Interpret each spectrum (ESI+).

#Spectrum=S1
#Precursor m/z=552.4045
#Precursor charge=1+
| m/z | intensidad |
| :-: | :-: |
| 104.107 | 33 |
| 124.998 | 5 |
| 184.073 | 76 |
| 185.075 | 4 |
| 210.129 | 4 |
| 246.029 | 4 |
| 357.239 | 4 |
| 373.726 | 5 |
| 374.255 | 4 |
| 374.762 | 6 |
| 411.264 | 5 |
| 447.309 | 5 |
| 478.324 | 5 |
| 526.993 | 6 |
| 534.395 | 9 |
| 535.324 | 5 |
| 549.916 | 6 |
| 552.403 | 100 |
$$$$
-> Level 3: LPC 20:0 | C28H58NO7P | [M+H]+. tR 394 s.
Annotated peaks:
  552.403: precursor
  478.324: C24H49NO6P+
  357.239: C16H38O6P+
  184.073: C5H15NO4P+
  124.998: C2H6O4P+
  104.107: C5H14NO+

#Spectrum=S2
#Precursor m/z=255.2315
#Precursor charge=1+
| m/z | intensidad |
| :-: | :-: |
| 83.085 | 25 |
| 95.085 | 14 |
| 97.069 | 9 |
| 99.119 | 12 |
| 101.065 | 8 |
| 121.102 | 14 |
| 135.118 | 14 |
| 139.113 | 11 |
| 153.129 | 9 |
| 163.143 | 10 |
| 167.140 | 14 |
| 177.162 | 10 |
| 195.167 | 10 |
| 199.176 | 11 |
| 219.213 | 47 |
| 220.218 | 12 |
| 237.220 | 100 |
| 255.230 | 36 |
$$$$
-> Composition C16H31O2+; not identified further. Likely class: Lactones. tR 401 s.
Annotated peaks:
  255.230: precursor
  237.220: C16H29O+
  121.102: C9H13+
  95.085: C7H11+
  83.085: C6H11+
Candidates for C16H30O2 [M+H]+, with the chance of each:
  5-hexadecanolide, CCCCCCCCCCCC1CCCC(=O)O1: 0.22
  other: 0.78

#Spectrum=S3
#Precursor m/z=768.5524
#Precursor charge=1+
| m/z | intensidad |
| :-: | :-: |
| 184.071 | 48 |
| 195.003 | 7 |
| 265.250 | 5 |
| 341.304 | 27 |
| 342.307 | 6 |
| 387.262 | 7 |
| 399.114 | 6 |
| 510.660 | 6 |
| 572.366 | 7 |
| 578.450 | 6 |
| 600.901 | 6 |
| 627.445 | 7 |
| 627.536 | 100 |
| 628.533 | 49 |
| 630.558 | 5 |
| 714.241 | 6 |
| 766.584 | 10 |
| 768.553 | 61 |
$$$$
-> Composition C43H79NO8P+; not identified further. Likely class: Glycerophospholipids. tR 403 s.
Annotated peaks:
  768.553: precursor
  578.450: C31H65NO6P+
  572.366: C30H55NO7P+
  341.304: C21H41O3+
  265.250: C18H33O+
  184.071: C9H12O4+•

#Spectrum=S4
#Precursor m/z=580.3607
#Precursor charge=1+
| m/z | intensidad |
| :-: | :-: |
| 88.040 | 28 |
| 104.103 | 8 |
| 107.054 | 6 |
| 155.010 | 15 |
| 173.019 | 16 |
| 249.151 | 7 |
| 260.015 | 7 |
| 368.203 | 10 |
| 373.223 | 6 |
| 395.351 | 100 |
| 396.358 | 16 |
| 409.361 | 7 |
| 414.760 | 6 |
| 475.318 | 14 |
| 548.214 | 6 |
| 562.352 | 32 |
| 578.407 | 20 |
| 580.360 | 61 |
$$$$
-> C28H55NO9P+; most likely C28H54NO9P as [M+H]+. No structure assigned. Likely class: Glycerophospholipids. tR 412 s.
Annotated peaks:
  580.360: precursor
  475.318: C25H48O6P+
  395.351: C25H47O3+
  260.015: C5H11NO9P+
  173.019: C3H10O6P+
  155.010: C3H8O5P+
  88.040: C3H6NO2+

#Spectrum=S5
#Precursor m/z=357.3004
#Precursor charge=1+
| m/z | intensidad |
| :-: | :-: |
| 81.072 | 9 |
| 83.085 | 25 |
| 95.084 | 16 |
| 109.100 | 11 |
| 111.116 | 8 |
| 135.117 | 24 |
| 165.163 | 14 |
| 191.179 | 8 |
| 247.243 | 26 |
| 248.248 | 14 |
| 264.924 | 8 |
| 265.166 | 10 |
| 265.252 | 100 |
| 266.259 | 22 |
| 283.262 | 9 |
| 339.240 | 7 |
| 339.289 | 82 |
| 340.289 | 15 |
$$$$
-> Tentative: MG 18:1 (C21H40O4, [M+H]+). Belongs to monoacylglycerol. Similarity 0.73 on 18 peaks. tR 414 s.
Annotated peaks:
  339.289: C21H39O3+
  283.262: C18H35O2+
  265.252: C18H33O+
  247.243: C18H31+
  191.179: C14H23+
  165.163: C12H21+
  135.117: C10H15+
  111.116: C8H15+
  109.100: C8H13+
  95.084: C7H11+
  83.085: C6H11+

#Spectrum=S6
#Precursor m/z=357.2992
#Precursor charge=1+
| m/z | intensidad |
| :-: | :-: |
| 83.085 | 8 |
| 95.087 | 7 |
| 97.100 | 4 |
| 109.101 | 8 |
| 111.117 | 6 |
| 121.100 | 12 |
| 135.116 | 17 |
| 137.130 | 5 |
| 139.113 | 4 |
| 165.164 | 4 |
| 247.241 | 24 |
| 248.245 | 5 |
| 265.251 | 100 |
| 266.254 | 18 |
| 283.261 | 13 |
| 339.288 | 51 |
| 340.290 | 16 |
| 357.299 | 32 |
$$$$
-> C21H40O4, [M+H]+: MG 18:1 or an isomer (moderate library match). Belongs to monoacylglycerol. tR 415 s.
Annotated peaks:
  357.299: precursor
  339.288: C21H39O3+
  283.261: C18H35O2+
  265.251: C18H33O+
  247.241: C18H31+
  165.164: C12H21+
  135.116: C10H15+
  121.100: C9H13+
  111.117: C8H15+
  109.101: C8H13+
  97.100: C7H13+
  83.085: C6H11+

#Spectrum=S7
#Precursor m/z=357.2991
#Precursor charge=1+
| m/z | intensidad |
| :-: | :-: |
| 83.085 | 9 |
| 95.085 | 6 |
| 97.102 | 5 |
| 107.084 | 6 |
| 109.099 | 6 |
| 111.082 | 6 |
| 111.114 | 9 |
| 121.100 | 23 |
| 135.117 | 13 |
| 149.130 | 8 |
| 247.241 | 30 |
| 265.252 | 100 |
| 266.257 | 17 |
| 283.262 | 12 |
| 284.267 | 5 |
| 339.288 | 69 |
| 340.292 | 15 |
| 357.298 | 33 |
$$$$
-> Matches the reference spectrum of MG 18:1: C21H40O4, ion [M+H]+. Belongs to monoacylglycerol. tR 416 s.
Annotated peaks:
  357.298: precursor
  339.288: C21H39O3+
  283.262: C18H35O2+
  265.252: C18H33O+
  247.241: C18H31+
  135.117: C10H15+
  121.100: C9H13+
  95.085: C7H11+
  83.085: C6H11+

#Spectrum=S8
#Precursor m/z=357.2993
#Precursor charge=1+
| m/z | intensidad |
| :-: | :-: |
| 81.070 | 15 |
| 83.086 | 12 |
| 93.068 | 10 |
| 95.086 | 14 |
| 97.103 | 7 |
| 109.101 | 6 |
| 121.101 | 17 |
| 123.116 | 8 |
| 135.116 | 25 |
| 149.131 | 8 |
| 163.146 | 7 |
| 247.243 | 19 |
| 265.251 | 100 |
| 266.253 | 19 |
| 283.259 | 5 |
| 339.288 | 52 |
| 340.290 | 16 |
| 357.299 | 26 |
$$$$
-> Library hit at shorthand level: MG 18:1 | C21H40O4 | [M+H]+. The chain is known only by its carbons and double bonds. Compound class: monoacylglycerol. tR 417 s.
Annotated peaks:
  357.299: precursor
  339.288: C21H39O3+
  265.251: C18H33O+
  247.243: C18H31+
  149.131: C11H17+
  135.116: C10H15+
  123.116: C9H15+
  121.101: C9H13+
  109.101: C8H13+
  95.086: C7H11+
  83.086: C6H11+
  81.070: C6H9+

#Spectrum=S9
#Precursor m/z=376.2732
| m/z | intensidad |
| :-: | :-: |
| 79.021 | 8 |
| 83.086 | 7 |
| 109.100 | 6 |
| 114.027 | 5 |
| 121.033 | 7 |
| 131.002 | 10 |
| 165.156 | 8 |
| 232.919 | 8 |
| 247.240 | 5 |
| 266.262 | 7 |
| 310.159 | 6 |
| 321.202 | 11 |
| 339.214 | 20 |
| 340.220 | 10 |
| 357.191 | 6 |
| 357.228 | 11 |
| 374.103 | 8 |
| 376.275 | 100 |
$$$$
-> Not annotated. tR 419 s.

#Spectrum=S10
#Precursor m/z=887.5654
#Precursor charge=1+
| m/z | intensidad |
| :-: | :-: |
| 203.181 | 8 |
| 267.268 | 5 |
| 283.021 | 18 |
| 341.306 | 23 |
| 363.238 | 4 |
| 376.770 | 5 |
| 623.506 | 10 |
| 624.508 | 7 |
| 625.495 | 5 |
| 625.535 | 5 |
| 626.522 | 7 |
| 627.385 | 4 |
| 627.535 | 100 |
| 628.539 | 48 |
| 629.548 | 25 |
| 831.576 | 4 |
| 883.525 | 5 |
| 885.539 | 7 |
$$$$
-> C47H84O13P+; most likely C47H83O13P as [M+H]+. No structure assigned. Likely class: Glycerophospholipids. tR 424 s.
Annotated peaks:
  629.548: C41H73O4+
  627.535: C41H71O4+
  627.385: C30H60O11P+
  623.506: C34H71O9+
  363.238: C18H35O7+
  341.306: C21H41O3+
  283.021: C8H12O9P+
  267.268: C18H35O+

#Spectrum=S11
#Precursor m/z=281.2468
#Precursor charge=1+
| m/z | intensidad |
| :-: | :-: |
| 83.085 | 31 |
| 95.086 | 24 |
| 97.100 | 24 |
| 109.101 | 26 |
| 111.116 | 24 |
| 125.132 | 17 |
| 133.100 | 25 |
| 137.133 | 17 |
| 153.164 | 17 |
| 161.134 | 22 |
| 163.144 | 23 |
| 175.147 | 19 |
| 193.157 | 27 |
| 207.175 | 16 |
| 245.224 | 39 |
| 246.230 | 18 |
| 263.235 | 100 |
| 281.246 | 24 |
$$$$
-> Composition C18H33O2+; not identified further. Likely class: Fatty Acyls. tR 425 s.
Annotated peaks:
  281.246: precursor
  263.235: C18H31O+
  245.224: C18H29+
  193.157: C13H21O+
  133.100: C10H13+
  125.132: C9H17+
  111.116: C8H15+
  109.101: C8H13+
  97.100: C7H13+
  95.086: C7H11+
  83.085: C6H11+

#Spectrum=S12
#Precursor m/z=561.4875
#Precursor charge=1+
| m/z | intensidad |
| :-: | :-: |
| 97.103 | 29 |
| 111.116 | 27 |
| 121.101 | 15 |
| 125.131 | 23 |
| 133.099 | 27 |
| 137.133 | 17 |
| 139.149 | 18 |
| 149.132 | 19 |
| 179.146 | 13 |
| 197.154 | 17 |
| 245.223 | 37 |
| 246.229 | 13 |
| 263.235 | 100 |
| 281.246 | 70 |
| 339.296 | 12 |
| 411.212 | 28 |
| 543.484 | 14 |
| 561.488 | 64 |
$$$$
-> Composition C36H65O4+; not identified further. Likely class: Fatty Acyls. tR 426 s.
Annotated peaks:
  561.488: precursor
  281.246: C18H33O2+
  263.235: C18H31O+
  197.154: C12H21O2+
  149.132: C11H17+
  137.133: C10H17+
  125.131: C9H17+
  121.101: C9H13+
  111.116: C8H15+

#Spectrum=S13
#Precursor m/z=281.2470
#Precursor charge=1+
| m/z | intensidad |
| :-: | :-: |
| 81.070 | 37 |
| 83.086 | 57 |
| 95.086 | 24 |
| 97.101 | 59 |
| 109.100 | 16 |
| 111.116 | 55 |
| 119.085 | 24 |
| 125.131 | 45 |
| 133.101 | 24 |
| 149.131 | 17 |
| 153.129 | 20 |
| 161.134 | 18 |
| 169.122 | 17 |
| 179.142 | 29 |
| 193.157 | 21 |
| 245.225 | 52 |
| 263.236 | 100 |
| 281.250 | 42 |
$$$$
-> Composition C18H33O2+; not identified further. Likely class: Fatty Acyls. tR 427 s.
Annotated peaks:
  281.250: precursor
  263.236: C18H31O+
  245.225: C18H29+
  193.157: C13H21O+
  179.142: C12H19O+
  169.122: C10H17O2+
  149.131: C11H17+
  133.101: C10H13+
  125.131: C9H17+
  119.085: C9H11+
  111.116: C8H15+
  97.101: C7H13+
  83.086: C6H11+
  81.070: C6H9+

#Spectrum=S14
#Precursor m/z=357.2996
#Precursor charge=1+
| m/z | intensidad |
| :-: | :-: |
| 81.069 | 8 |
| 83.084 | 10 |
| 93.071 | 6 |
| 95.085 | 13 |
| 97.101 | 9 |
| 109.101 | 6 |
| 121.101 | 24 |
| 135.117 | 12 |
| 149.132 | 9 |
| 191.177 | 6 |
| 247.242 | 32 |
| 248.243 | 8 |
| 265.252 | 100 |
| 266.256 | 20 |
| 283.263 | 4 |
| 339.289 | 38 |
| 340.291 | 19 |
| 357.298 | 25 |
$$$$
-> MG 18:1, C21H40O4, [M+H]+ (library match). Class: monoacylglycerol. tR 428 s.
Annotated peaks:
  357.298: precursor
  339.289: C21H39O3+
  283.263: C18H35O2+
  265.252: C18H33O+
  247.242: C18H31+
  149.132: C11H17+
  135.117: C10H15+
  121.101: C9H13+
  109.101: C8H13+
  97.101: C7H13+
  95.085: C7H11+
  83.084: C6H11+
  81.069: C6H9+

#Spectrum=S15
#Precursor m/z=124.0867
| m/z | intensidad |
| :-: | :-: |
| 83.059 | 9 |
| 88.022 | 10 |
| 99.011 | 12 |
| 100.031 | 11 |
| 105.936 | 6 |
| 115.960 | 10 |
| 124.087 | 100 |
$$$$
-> No annotation. tR 430 s.

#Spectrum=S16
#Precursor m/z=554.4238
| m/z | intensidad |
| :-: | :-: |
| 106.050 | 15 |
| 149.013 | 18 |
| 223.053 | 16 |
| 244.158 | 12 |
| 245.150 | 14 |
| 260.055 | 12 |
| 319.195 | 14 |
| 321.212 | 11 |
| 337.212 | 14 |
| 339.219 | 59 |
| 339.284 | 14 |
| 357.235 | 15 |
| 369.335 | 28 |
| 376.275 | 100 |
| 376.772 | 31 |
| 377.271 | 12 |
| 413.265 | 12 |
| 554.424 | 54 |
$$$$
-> Unassigned. tR 432 s.

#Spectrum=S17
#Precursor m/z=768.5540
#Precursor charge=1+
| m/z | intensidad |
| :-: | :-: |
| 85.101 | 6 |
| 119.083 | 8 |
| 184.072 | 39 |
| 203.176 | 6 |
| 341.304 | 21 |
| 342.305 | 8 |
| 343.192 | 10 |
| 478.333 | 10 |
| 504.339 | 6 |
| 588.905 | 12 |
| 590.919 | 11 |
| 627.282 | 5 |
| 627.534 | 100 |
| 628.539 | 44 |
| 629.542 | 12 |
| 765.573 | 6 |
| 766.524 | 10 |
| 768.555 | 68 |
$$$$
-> Composition C43H79NO8P+; not identified further. Likely class: Glycerophospholipids. tR 437 s.
Annotated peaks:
  768.555: precursor
  627.534: C41H71O4+
  343.192: C24H25NO+•
  341.304: C21H41O3+
  184.072: C5H15NO4P+
  85.101: C6H13+

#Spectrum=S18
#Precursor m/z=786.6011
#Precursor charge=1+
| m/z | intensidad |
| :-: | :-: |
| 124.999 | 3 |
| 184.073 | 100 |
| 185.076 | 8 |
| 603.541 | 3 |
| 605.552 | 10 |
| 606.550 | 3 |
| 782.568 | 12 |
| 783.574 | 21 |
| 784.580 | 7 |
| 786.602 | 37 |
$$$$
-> PC 36:2, C44H84NO8P, [M+H]+; phosphatidylcholine by its class-specific fragments. tR 445 s.
Annotated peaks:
  786.602: precursor
  184.073: C5H15NO4P+

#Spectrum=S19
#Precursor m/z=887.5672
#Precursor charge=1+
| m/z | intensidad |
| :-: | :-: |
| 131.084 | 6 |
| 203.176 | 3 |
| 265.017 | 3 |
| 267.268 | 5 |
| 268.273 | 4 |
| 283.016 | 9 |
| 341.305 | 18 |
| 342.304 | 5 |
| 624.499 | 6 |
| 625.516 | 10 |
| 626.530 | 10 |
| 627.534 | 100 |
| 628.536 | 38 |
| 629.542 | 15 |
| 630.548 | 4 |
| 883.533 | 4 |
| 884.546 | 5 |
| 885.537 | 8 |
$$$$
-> C47H84O13P+; most likely C47H83O13P as [M+H]+. No structure assigned. Likely class: Glycerophospholipids. tR 445 s.
Annotated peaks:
  627.534: C41H71O4+
  341.305: C21H41O3+
  283.016: C15H8O4P+
  267.268: C18H35O+
  131.084: C10H11+

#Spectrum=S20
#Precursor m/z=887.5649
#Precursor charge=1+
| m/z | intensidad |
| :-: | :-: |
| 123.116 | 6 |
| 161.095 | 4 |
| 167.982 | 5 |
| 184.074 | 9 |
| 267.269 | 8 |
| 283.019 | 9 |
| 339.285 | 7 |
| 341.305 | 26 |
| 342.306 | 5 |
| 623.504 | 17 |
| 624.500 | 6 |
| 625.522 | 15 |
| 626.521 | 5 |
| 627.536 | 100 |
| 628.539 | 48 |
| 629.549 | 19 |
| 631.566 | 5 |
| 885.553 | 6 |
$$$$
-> C47H84O13P+; most likely C47H83O13P as [M+H]+. No structure assigned. Likely class: Glycerophospholipids. tR 448 s.
Annotated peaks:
  631.566: C41H75O4+
  629.549: C41H73O4+
  627.536: C41H71O4+
  341.305: C21H41O3+
  283.019: C8H12O9P+
  267.269: C18H35O+
  161.095: C11H13O+
  123.116: C9H15+

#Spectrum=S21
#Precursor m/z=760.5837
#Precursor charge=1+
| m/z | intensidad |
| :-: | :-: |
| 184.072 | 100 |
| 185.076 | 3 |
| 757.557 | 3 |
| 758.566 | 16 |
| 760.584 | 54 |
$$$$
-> [M+H]+ of PC 34:1, C42H82NO8P (rule-based lipid annotation). tR 454 s.
Annotated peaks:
  760.584: precursor
  184.072: C5H15NO4P+

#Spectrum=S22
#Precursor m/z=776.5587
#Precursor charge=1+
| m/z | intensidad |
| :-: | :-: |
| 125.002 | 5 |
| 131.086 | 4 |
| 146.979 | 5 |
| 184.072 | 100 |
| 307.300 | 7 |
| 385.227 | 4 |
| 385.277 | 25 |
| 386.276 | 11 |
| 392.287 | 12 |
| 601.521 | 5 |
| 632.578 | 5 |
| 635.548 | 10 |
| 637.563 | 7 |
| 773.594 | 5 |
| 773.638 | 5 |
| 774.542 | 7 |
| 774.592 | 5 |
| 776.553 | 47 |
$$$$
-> Composition C45H79NO7P+; not identified further. Likely class: Glycerophospholipids. tR 455 s.
Annotated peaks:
  776.553: precursor
  635.548: C40H76O3P+
  385.277: C28H35N+•
  184.072: C5H15NO4P+
  131.086: C10H11+

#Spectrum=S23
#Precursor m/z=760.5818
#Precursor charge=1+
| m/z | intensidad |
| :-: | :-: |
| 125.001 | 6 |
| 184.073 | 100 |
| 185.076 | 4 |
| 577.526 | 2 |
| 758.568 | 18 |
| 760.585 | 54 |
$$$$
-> PC 34:1, C42H82NO8P, [M+H]+; phosphatidylcholine by its class-specific fragments. tR 456 s.
Annotated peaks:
  760.585: precursor
  184.073: C5H15NO4P+

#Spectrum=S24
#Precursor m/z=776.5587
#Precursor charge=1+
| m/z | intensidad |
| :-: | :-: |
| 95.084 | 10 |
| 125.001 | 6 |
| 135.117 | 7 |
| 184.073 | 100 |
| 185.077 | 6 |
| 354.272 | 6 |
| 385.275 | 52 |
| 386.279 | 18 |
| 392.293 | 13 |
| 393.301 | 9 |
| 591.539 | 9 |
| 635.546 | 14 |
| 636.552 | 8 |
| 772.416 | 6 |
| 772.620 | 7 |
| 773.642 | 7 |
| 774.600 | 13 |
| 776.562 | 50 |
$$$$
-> Composition C45H79NO7P+; not identified further. Likely class: Glycerophospholipids. tR 458 s.
Annotated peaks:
  776.562: precursor
  184.073: C5H15NO4P+
  135.117: C10H15+

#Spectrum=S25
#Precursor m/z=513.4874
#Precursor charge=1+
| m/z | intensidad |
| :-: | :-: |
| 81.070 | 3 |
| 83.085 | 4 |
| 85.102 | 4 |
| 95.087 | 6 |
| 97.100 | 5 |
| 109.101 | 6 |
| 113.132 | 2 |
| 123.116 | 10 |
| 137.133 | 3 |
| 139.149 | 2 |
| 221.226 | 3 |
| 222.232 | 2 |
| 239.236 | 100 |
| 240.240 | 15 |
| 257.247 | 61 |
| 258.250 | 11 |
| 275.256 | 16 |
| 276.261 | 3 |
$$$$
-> Composition C32H65O4+; not identified further. Likely class: Fatty Acyls. tR 461 s.
Annotated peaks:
  275.256: C16H35O3+
  257.247: C16H33O2+
  239.236: C16H31O+
  123.116: C9H15+
  109.101: C8H13+
  83.085: C6H11+

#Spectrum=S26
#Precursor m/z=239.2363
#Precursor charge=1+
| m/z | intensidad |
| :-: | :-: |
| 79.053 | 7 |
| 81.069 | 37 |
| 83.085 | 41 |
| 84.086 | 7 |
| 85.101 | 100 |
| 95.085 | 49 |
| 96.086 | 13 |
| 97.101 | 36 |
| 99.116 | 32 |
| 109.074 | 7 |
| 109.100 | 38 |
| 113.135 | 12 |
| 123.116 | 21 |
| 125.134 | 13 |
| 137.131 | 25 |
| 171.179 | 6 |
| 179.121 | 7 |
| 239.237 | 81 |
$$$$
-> Composition C16H31O+; not identified further. Likely class: Fatty Acyls. Possibly formed in the source. tR 461 s.
Annotated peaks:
  239.237: precursor
  123.116: C9H15+
  99.116: C7H15+
  97.101: C7H13+
  95.085: C7H11+
  85.101: C6H13+
  83.085: C6H11+
  81.069: C6H9+
  79.053: C6H7+

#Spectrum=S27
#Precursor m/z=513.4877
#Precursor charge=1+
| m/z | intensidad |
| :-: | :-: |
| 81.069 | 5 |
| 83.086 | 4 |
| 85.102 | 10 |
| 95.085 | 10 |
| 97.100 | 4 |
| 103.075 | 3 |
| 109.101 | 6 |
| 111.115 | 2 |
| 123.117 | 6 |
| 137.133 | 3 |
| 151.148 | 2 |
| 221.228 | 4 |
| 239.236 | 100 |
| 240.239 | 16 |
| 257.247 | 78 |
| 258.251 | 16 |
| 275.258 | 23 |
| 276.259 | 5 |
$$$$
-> Composition C32H65O4+; not identified further. Likely class: Fatty Acyls. tR 462 s.
Annotated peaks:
  275.258: C16H35O3+
  257.247: C16H33O2+
  239.236: C16H31O+
  109.101: C8H13+
  95.085: C7H11+
  85.102: C6H13+
  83.086: C6H11+

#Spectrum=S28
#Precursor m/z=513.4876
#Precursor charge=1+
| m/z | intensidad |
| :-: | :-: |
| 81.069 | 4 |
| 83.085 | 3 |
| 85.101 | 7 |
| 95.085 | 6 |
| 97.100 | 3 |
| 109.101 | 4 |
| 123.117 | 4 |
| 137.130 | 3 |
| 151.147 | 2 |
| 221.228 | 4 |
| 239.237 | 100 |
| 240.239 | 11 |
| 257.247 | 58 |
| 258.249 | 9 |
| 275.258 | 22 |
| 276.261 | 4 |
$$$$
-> Composition C32H65O4+; not identified further. Likely class: Fatty Acyls. tR 463 s.
Annotated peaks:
  275.258: C16H35O3+
  257.247: C16H33O2+
  239.237: C16H31O+
  109.101: C8H13+
  95.085: C7H11+
  85.101: C6H13+

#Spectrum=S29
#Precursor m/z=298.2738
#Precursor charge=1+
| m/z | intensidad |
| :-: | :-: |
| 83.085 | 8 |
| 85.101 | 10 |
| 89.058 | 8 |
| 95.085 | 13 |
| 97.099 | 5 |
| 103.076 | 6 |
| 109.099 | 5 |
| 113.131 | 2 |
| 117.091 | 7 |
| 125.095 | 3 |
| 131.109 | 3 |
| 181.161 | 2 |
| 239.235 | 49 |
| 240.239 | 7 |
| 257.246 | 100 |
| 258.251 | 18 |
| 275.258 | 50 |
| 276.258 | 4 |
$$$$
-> Composition C18H36NO2+; not identified further. tR 464 s.
Annotated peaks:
  257.246: C16H33O2+
  239.235: C16H31O+
  117.091: C6H13O2+
  95.085: C7H11+
  85.101: C6H13+
  83.085: C6H11+

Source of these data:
Species: Mus musculus
Acquired on: Bruker impact HD (Q-TOF)
Preparation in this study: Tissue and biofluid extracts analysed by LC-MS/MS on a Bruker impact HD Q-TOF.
This injection: time: embryonic day 17.5
Data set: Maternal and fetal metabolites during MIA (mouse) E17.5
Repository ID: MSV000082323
